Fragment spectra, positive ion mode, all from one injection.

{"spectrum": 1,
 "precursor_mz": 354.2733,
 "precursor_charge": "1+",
 "peaks": [[103.0751, 34, "C5H11O2+"], [148.1114, 10], [154.1219, 15], [166.1221, 87, "C10H16NO+"], [171.1485, 21, "C9H19N2O+"], [183.1486, 438, "C10H19N2O+"], [184.1327, 10], [201.1591, 43, "C10H21N2O2+"], [227.1746, 23, "C12H23N2O2+"], [301.2272, 19, "C19H29N2O+ (loss of 2 H2O + NH3)"], [302.2106, 66], [319.2370, 100, "C19H31N2O2+ (loss of H2O + NH3)"], [320.2211, 50], [326.2789, 33, "C18H36N3O2+ (loss of CO)"], [336.2633, 192, "C19H34N3O2+ (loss of H2O)"], [337.2475, 244, "C19H33N2O3+ (loss of NH3)"], [354.2744, 999, "C19H36N3O3+ (precursor)"]]}
ID: C19H36N3O3+; most likely C19H35N3O3 as [M+H]+. No structure assigned. RT = 4.1 min

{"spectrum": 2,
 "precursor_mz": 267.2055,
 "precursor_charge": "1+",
 "peaks": [[134.0959, 21, "C9H12N+"], [154.1222, 6], [192.1373, 13, "C12H18NO+ (loss of C3H9NO)"], [209.1640, 118, "C12H21N2O+ (loss of C3H6O)"], [214.1583, 14, "C15H20N+ (loss of 2 H2O + NH3)"], [232.1687, 70, "C15H22NO+ (loss of H2O + NH3)"], [249.1955, 270, "C15H25N2O+ (loss of H2O)"], [250.1799, 8], [267.2060, 999, "C15H27N2O2+ (precursor)"]]}
ID: Composition C15H27N2O2+; not identified further. RT = 4.2 min

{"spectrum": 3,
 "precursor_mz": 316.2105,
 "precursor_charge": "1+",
 "peaks": [[102.0913, 659, "C5H12NO+"], [115.0388, 27, "C5H7O3+"], [123.1166, 186, "C9H15+"], [128.1067, 31, "C7H14NO+"], [184.1692, 31, "C11H22NO+"], [316.2111, 999, "C16H30NO5+ (precursor)"]]}
ID: C16H30NO5+; most likely C16H29NO5 as [M+H]+. No structure assigned. Class: Fatty Acyls. RT = 4.5 min.
Structure candidates for C16H29NO5 [M+H]+, most likely first: COC(=O)CCC(=O)OCCN1C(C)(C)CC(O)CC1(C)C (0.11); CC1(C)CC(OC(=O)CCCC(=O)O)CC(C)(C)N1CCO (in silico) (0.03); COC(=O)CCC(=O)OC1CC(C)(C)N(CCO)C(C)(C)C1 (in silico) (0.03); other (0.83)

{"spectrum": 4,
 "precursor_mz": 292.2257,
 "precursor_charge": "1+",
 "peaks": [[107.0853, 49, "C8H11+"], [119.0853, 32], [121.1009, 33], [125.0956, 38], [133.1008, 44, "C10H13+"], [135.0800, 51, "C9H11O+"], [137.0956, 42, "C9H13O+"], [139.0749, 35], [142.1220, 32], [145.1007, 63, "C11H13+"], [147.0799, 34], [147.1164, 32], [149.0956, 65, "C10H13O+"], [151.1114, 92, "C10H15O+"], [152.1065, 65, "C9H14NO+"], [153.0905, 45, "C9H13O2+"], [156.1013, 70, "C8H14NO2+"], [159.1165, 57, "C12H15+"], [161.0956, 46, "C11H13O+"], [163.1112, 212, "C11H15O+"], [165.1269, 115, "C11H17O+"], [170.1171, 253, "C9H16NO2+"], [173.1319, 54, "C13H17+"], [175.1113, 34], [177.1269, 165, "C12H17O+"], [180.1377, 53, "C11H18NO+"], [184.1326, 38], [191.1425, 77, "C13H19O+"], [194.1533, 43, "C12H20NO+ (loss of C6H10O)"], [229.1940, 52, "C17H25+ (loss of CH5NO2)"], [239.1785, 43, "C18H23+ (loss of 2 H2O + NH3)"], [247.2048, 90, "C17H27O+ (loss of CH3NO)"], [257.1891, 199, "C18H25O+ (loss of H2O + NH3)"], [274.2154, 71, "C18H28NO+ (loss of H2O)"], [275.1996, 956, "C18H27O2+ (loss of NH3)"], [292.2260, 999, "C18H30NO2+ (precursor)"]]}
ID: Composition C18H30NO2+; not identified further. RT = 5.7 min

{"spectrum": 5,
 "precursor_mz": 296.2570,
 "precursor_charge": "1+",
 "peaks": [[93.0697, 58, "C7H9+"], [95.0854, 246, "C7H11+"], [97.1010, 43, "C7H13+"], [107.0853, 96, "C8H11+"], [109.1010, 249, "C8H13+"], [113.0958, 110, "C7H13O+"], [119.0852, 54, "C9H11+"], [121.1010, 180, "C9H13+"], [123.1165, 121, "C9H15+"], [127.1114, 142, "C8H15O+"], [133.1008, 109, "C10H13+"], [135.1165, 234, "C10H15+"], [137.0957, 39], [137.1320, 81, "C10H17+"], [147.1165, 75, "C11H15+"], [149.0957, 39], [149.1321, 148, "C11H17+"], [151.1478, 55, "C11H19+"], [153.1270, 172, "C10H17O+"], [159.1165, 37], [161.1321, 78, "C12H17+"], [163.1112, 39], [163.1477, 62, "C12H19+"], [167.1427, 99, "C11H19O+"], [169.1219, 55, "C10H17O2+"], [173.1320, 49], [177.1633, 37], [181.1580, 48, "C12H21O+"], [187.1476, 36], [195.1739, 35], [233.2257, 261, "C17H29+ (loss of CH5NO2)"], [243.2102, 198, "C18H27+ (loss of 2 H2O + NH3)"], [251.2362, 67, "C17H31O+ (loss of CH3NO)"], [261.2206, 377, "C18H29O+ (loss of H2O + NH3)"], [279.2311, 999, "C18H31O2+ (loss of NH3)"], [296.2579, 189, "C18H34NO2+ (precursor)"]]}
ID: Composition C18H34NO2+; not identified further. RT = 6.2 min

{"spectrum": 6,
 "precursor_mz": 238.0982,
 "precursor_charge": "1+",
 "peaks": [[125.0150, 214, "C7H6Cl+ chlorobenzyl"], [152.0259, 39, "C8H7ClN+ (loss of C5H10O)"], [163.0307, 28, "C10H8Cl+ (loss of C3H9NO)"], [179.0618, 265, "C11H12Cl+ (loss of C2H5NO)"], [189.0463, 26, "C12H10Cl+ (loss of CH7NO)"], [207.0567, 447, "C12H12ClO+ (loss of CH5N)"], [220.0883, 427, "C13H15ClN+ (loss of H2O)"], [238.0990, 999, "C13H17ClNO+ (precursor)"]]}
ID: C13H16ClNO, seen as [M+H]+. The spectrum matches Ketamine, c1cccc(C2(NC)CCCCC2=O)c1Cl (MSI level 2). Belongs to Benzenoids / Benzene and substituted derivatives. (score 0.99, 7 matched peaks). RT = 6.3 min

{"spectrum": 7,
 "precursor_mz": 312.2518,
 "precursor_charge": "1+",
 "peaks": [[93.0695, 116, "C7H9+"], [95.0853, 345, "C7H11+"], [97.1010, 171, "C7H13+"], [107.0852, 223, "C8H11+"], [109.1008, 464, "C8H13+"], [119.0852, 185, "C9H11+"], [121.1008, 371, "C9H13+"], [123.0802, 94, "C8H11O+"], [123.1164, 396, "C9H15+"], [125.0957, 244, "C8H13O+"], [133.1008, 228, "C10H13+"], [135.1165, 372, "C10H15+"], [137.0958, 152, "C9H13O+"], [137.1321, 177, "C10H17+"], [139.1113, 238, "C9H15O+"], [147.1164, 265, "C11H15+"], [149.1320, 233, "C11H17+"], [151.1117, 129, "C10H15O+"], [155.1062, 182, "C9H15O2+"], [161.1317, 208, "C12H17+"], [165.1273, 128, "C11H17O+"], [169.1216, 155, "C10H17O2+"], [170.1176, 101, "C9H16NO2+"], [175.1477, 104], [193.0637, 142], [231.2102, 383, "C17H27+ (loss of CH7NO3)"], [241.1954, 108, "C18H25+ (loss of H9NO3)"], [249.2216, 214, "C17H29O+ (loss of CH5NO2)"], [259.0739, 85], [259.2052, 305, "C18H27O+ (loss of 2 H2O + NH3)"], [271.9375, 115], [277.0853, 259], [277.2157, 999, "C18H29O2+ (loss of H2O + NH3)"], [294.2444, 161], [294.2624, 193], [295.2273, 280, "C18H31O3+ (loss of NH3)"]]}
ID: Composition C18H34NO3+; not identified further. RT = 6.3 min

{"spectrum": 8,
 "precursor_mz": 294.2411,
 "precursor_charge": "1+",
 "peaks": [[93.0697, 41, "C7H9+"], [95.0854, 43, "C7H11+"], [97.1010, 28], [99.0803, 27], [107.0853, 57, "C8H11+"], [109.1008, 41, "C8H13+"], [119.0853, 35], [121.1008, 104, "C9H13+"], [125.0957, 70, "C8H13O+"], [133.1009, 54, "C10H13+"], [135.1165, 92, "C10H15+"], [137.0956, 46, "C9H13O+"], [139.1113, 104, "C9H15O+"], [147.1165, 52, "C11H15+"], [149.1320, 42, "C11H17+"], [151.1113, 79, "C10H15O+"], [152.1067, 27], [153.1269, 33], [159.1164, 28], [161.1320, 76, "C12H17+"], [163.1112, 31], [165.1269, 54, "C11H17O+"], [167.1061, 26], [170.1172, 85, "C9H16NO2+"], [175.1475, 40, "C13H19+"], [179.1425, 89, "C12H19O+"], [193.1582, 26], [196.1689, 33], [231.2099, 51, "C17H27+ (loss of CH5NO2)"], [241.1944, 80, "C18H25+ (loss of 2 H2O + NH3)"], [249.2204, 88, "C17H29O+ (loss of CH3NO)"], [259.2052, 162, "C18H27O+ (loss of H2O + NH3)"], [276.1335, 36], [276.2317, 39], [277.2155, 999, "C18H29O2+ (loss of NH3)"], [294.2419, 374, "C18H32NO2+ (precursor)"]]}
ID: Composition C18H32NO2+; not identified further. RT = 6.4 min

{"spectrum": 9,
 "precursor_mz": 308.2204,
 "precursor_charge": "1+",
 "peaks": [[99.0802, 16], [137.0955, 18], [147.1169, 11], [151.1118, 14], [163.1115, 22], [165.0910, 23, "C10H13O2+"], [170.1172, 15], [175.1113, 34, "C12H15O+"], [179.1061, 34, "C11H15O2+"], [189.1268, 13], [191.1062, 14], [193.1219, 92, "C12H17O2+"], [207.1374, 50, "C13H19O2+"], [245.1897, 69, "C17H25O+ (loss of CH5NO2)"], [246.2206, 14], [255.1736, 14], [263.2003, 47, "C17H27O2+ (loss of CH3NO)"], [273.1843, 129, "C18H25O2+ (loss of H2O + NH3)"], [289.2265, 14], [290.2121, 133, "C18H28NO2+ (loss of H2O)"], [290.2296, 129], [291.1946, 564, "C18H27O3+ (loss of NH3)"], [308.2195, 999, "C18H30NO3+ (precursor)"]]}
ID: Composition C18H30NO3+; not identified further. RT = 6.6 min

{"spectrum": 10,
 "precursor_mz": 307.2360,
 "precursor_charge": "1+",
 "peaks": [[208.1321, 5], [246.2207, 9, "C17H28N+ (loss of CH3NO2)"], [262.2153, 13, "C17H28NO+ (loss of CH3NO)"], [272.2002, 9, "C18H26NO+ (loss of H2O + NH3)"], [289.2267, 154, "C18H29N2O+ (loss of H2O)"], [290.2105, 104, "C18H28NO2+ (loss of NH3)"], [307.2369, 999, "C18H31N2O2+ (precursor)"]]}
ID: C18H31N2O2+; most likely C18H30N2O2 as [M+H]+. No structure assigned. RT = 6.7 min

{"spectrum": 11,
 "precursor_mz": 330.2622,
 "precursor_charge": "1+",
 "peaks": [[93.0697, 107, "C7H9+"], [95.0853, 292, "C7H11+"], [107.0852, 122, "C8H11+"], [109.1008, 134, "C8H13+"], [116.1066, 117], [121.1008, 191, "C9H13+"], [123.1164, 112, "C9H15+"], [125.0956, 209, "C8H13O+"], [127.0750, 102, "C7H11O2+"], [135.0798, 115, "C9H11O+"], [139.1111, 154, "C9H15O+"], [141.0905, 180, "C8H13O2+"], [144.1013, 189], [149.0955, 121, "C10H13O+"], [153.0905, 281, "C9H13O2+"], [154.1219, 97, "C9H16NO+"], [155.1060, 127, "C9H15O2+"], [157.0853, 115, "C8H13O3+"], [158.1169, 223, "C8H16NO2+"], [167.1061, 155, "C10H15O2+"], [170.1169, 145, "C9H16NO2+"], [171.1011, 136, "C9H15O3+"], [179.1424, 225, "C12H19O+"], [184.1327, 113, "C10H18NO2+"], [188.1274, 177, "C9H18NO3+"], [193.1580, 154], [217.1942, 208, "C16H25+"], [231.2096, 106, "C17H27+ (loss of CH9NO4)"], [241.1943, 118, "C18H25+ (loss of H11NO4)"], [249.2205, 100, "C17H29O+ (loss of CH7NO3)"], [259.2050, 308, "C18H27O+ (loss of H9NO3)"], [270.2421, 253, "C16H32NO2+ (loss of C2H4O2)"], [277.2153, 999, "C18H29O2+ (loss of 2 H2O + NH3)"], [294.2415, 209, "C18H32NO2+ (loss of 2 H2O)"], [295.2261, 182, "C18H31O3+ (loss of H2O + NH3)"], [313.2364, 112, "C18H33O4+ (loss of NH3)"]]}
ID: Composition C18H36NO4+; not identified further. RT = 7.1 min

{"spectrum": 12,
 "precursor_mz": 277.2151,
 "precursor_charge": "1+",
 "peaks": [[93.0695, 35, "C7H9+"], [95.0490, 62, "C6H7O+"], [95.0853, 46, "C7H11+"], [105.0695, 22, "C8H9+"], [107.0854, 48, "C8H11+"], [109.1009, 50, "C8H13+"], [119.0853, 33, "C9H11+"], [121.1009, 54, "C9H13+"], [131.0851, 20, "C10H11+"], [133.1008, 38, "C10H13+"], [135.1164, 76, "C10H15+"], [147.1162, 42, "C11H15+"], [149.0229, 58], [149.1320, 58, "C11H17+"], [151.1113, 55, "C10H15O+"], [161.1319, 35, "C12H17+"], [162.1356, 25], [163.1110, 19, "C11H15O+"], [163.1477, 38, "C12H19+"], [165.1270, 123, "C11H17O+"], [171.1164, 24], [175.1478, 29, "C13H19+"], [176.1511, 30], [179.1425, 73, "C12H19O+ (loss of C6H10O)"], [185.1316, 19], [207.1375, 39, "C13H19O2+ (loss of C5H10)"], [218.1987, 20], [221.1525, 36, "C14H21O2+ (loss of C4H8)"], [231.2097, 22, "C17H27+ (loss of CH2O2)"], [235.1691, 20, "C15H23O2+ (loss of C3H6)"], [241.1947, 24, "C18H25+ (loss of 2 H2O)"], [242.1978, 54], [249.2196, 26, "C17H29O+ (loss of CO)"], [259.2051, 80, "C18H27O+ (loss of H2O)"], [260.2087, 100], [277.2147, 999, "C18H29O2+ (precursor)"]]}
ID: Composition C18H29O2+; not identified further. RT = 7.3 min

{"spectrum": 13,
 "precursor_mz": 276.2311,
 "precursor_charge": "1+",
 "peaks": [[93.0696, 18], [95.0855, 18], [100.0758, 16], [105.0696, 33, "C8H9+"], [107.0853, 23], [109.1010, 16], [117.0697, 15], [119.0854, 32, "C9H11+"], [121.1010, 44, "C9H13+"], [133.1009, 38, "C10H13+"], [135.1165, 76, "C10H15+"], [145.1010, 17], [147.1165, 85, "C11H15+"], [149.1321, 84, "C11H17+"], [159.1165, 35, "C12H15+"], [161.1321, 169, "C12H17+"], [163.1114, 19], [163.1477, 64, "C12H19+"], [171.1163, 28], [173.1318, 39, "C13H17+"], [175.1116, 16], [175.1476, 187, "C13H19+"], [177.1270, 22], [185.1320, 40], [189.1267, 21], [199.1474, 30, "C15H19+ (loss of C3H11NO)"], [203.1421, 17], [215.1793, 18], [217.1944, 103, "C16H25+ (loss of C2H5NO)"], [231.1744, 14], [231.2102, 77, "C17H27+ (loss of CH3NO)"], [234.1846, 48, "C15H24NO+ (loss of C3H6)"], [241.1945, 273, "C18H25+ (loss of H2O + NH3)"], [258.2209, 29, "C18H28N+ (loss of H2O)"], [259.2051, 633, "C18H27O+ (loss of NH3)"], [276.2314, 999, "C18H30NO+ (precursor)"]]}
ID: Composition C18H30NO+; not identified further. RT = 7.3 min

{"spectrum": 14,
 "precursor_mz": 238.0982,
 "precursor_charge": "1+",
 "peaks": [[125.0149, 212, "C7H6Cl+ chlorobenzyl"], [152.0258, 36, "C8H7ClN+ (loss of C5H10O)"], [163.0305, 25, "C10H8Cl+ (loss of C3H9NO)"], [179.0617, 243, "C11H12Cl+ (loss of C2H5NO)"], [189.0461, 25, "C12H10Cl+ (loss of CH7NO)"], [207.0565, 423, "C12H12ClO+ (loss of CH5N)"], [220.0880, 417, "C13H15ClN+ (loss of H2O)"], [238.0987, 999, "C13H17ClNO+ (precursor)"]]}
ID: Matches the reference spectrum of Ketamine. Formula C13H16ClNO, ion [M+H]+, structure CNC1(c2ccccc2Cl)CCCCC1=O. Belongs to Benzenoids / Benzene and substituted derivatives. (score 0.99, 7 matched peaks). RT = 7.3 min

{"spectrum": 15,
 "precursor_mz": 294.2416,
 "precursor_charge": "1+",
 "peaks": [[93.0697, 29], [95.0854, 32], [99.0803, 29], [107.0853, 53, "C8H11+"], [109.1010, 46, "C8H13+"], [113.0959, 32], [119.0853, 27], [121.1010, 44, "C9H13+"], [125.0958, 45, "C8H13O+"], [127.1114, 37], [133.1009, 62, "C10H13+"], [135.0801, 29], [135.1165, 50, "C10H15+"], [139.1114, 26], [147.1166, 52, "C11H15+"], [149.1323, 34], [151.1115, 96, "C10H15O+"], [152.1066, 27], [153.1270, 24], [161.1321, 62, "C12H17+"], [163.1112, 23], [165.1270, 124, "C11H17O+"], [168.1378, 41, "C10H18NO+"], [170.1172, 73, "C9H16NO2+"], [175.1477, 29], [179.1427, 208, "C12H19O+"], [193.1582, 25], [196.1688, 35], [207.1376, 26], [231.2100, 46, "C17H27+ (loss of CH5NO2)"], [241.1946, 53, "C18H25+ (loss of 2 H2O + NH3)"], [249.2207, 63, "C17H29O+ (loss of CH3NO)"], [259.2052, 120, "C18H27O+ (loss of H2O + NH3)"], [276.2317, 31], [277.2157, 999, "C18H29O2+ (loss of NH3)"], [294.2422, 362, "C18H32NO2+ (precursor)"]]}
ID: Composition C18H32NO2+; not identified further. RT = 7.4 min

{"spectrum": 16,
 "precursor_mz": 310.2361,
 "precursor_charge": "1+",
 "peaks": [[95.0854, 30], [99.0802, 23], [107.0852, 26], [109.1008, 42, "C8H13+"], [121.1007, 28], [127.1114, 22], [133.1007, 29], [135.1164, 23], [149.0954, 29], [151.1112, 31], [163.1112, 25], [167.1062, 27], [177.1269, 34], [181.1215, 21], [195.1372, 43, "C12H19O2+"], [229.1941, 35], [247.2047, 166, "C17H27O+ (loss of CH5NO2)"], [257.1892, 47, "C18H25O+ (loss of 2 H2O + NH3)"], [265.2154, 86, "C17H29O2+ (loss of CH3NO)"], [275.1996, 373, "C18H27O2+ (loss of H2O + NH3)"], [292.2262, 95, "C18H30NO2+ (loss of H2O)"], [293.2101, 999, "C18H29O3+ (loss of NH3)"], [310.2364, 190, "C18H32NO3+ (precursor)"]]}
ID: Composition C18H32NO3+; not identified further. RT = 8.1 min

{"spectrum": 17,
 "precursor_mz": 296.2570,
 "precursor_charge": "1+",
 "peaks": [[93.0697, 42, "C7H9+"], [95.0854, 224, "C7H11+"], [97.1010, 32], [99.0802, 34], [107.0853, 65, "C8H11+"], [109.1009, 207, "C8H13+"], [119.0853, 65, "C9H11+"], [121.1008, 149, "C9H13+"], [123.1165, 114, "C9H15+"], [127.1113, 180, "C8H15O+"], [133.1009, 57, "C10H13+"], [135.1164, 221, "C10H15+"], [137.0956, 41, "C9H13O+"], [137.1320, 70, "C10H17+"], [139.1113, 36], [141.1269, 62, "C9H17O+"], [147.1164, 95, "C11H15+"], [149.1321, 80, "C11H17+"], [151.1475, 40], [153.1270, 156, "C10H17O+"], [161.1320, 42, "C12H17+"], [163.1112, 31], [163.1476, 52, "C12H19+"], [165.1269, 40, "C11H17O+"], [167.1426, 47, "C11H19O+"], [169.1217, 82, "C10H17O2+"], [173.1321, 37], [177.1631, 38], [181.1582, 52, "C12H21O+"], [195.1739, 40], [233.2256, 155, "C17H29+ (loss of CH5NO2)"], [243.2101, 149, "C18H27+ (loss of 2 H2O + NH3)"], [251.2362, 89, "C17H31O+ (loss of CH3NO)"], [261.2206, 298, "C18H29O+ (loss of H2O + NH3)"], [279.2310, 999, "C18H31O2+ (loss of NH3)"], [296.2577, 205, "C18H34NO2+ (precursor)"]]}
ID: Composition C18H34NO2+; not identified further. RT = 8.4 min

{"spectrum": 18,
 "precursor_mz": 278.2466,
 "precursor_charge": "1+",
 "peaks": [[93.0696, 19], [95.0853, 77, "C7H11+"], [107.0853, 25, "C8H11+"], [109.1009, 75, "C8H13+"], [114.0911, 17], [121.1007, 39, "C9H13+"], [123.1164, 75, "C9H15+"], [128.1065, 22], [131.0851, 17], [133.1012, 21], [135.1163, 55, "C10H15+"], [137.1320, 59, "C10H17+"], [142.1222, 22], [145.1007, 17], [147.1164, 28, "C11H15+"], [149.1320, 68, "C11H17+"], [151.1476, 44, "C11H19+"], [156.1380, 17], [159.1163, 25], [161.1321, 30, "C12H17+"], [163.1112, 17], [163.1476, 86, "C12H19+"], [168.1375, 18], [170.1532, 17], [173.1319, 38], [177.1271, 20], [177.1633, 69, "C13H21+"], [187.1476, 29], [191.1425, 18], [196.1688, 18], [219.2100, 35, "C16H27+ (loss of C2H5NO)"], [222.1850, 17], [233.2256, 41, "C17H29+ (loss of CH3NO)"], [243.2102, 266, "C18H27+ (loss of H2O + NH3)"], [261.2206, 605, "C18H29O+ (loss of NH3)"], [278.2478, 999, "C18H32NO+ (precursor)"]]}
ID: Composition C18H32NO+; not identified further. RT = 8.4 min

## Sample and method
Source: Mus musculus
Mass spectrometer: LTQ Orbitrap Velos
Preparation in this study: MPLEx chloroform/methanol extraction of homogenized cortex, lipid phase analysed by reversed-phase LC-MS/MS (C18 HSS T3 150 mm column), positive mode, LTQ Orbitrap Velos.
Time: 6 days
Treatment: wild-type West Nile virus
Extract: MPLEx chloroform/methanol, lipid phase
Material: brain cortex
Strain: C57BL/6J
Method: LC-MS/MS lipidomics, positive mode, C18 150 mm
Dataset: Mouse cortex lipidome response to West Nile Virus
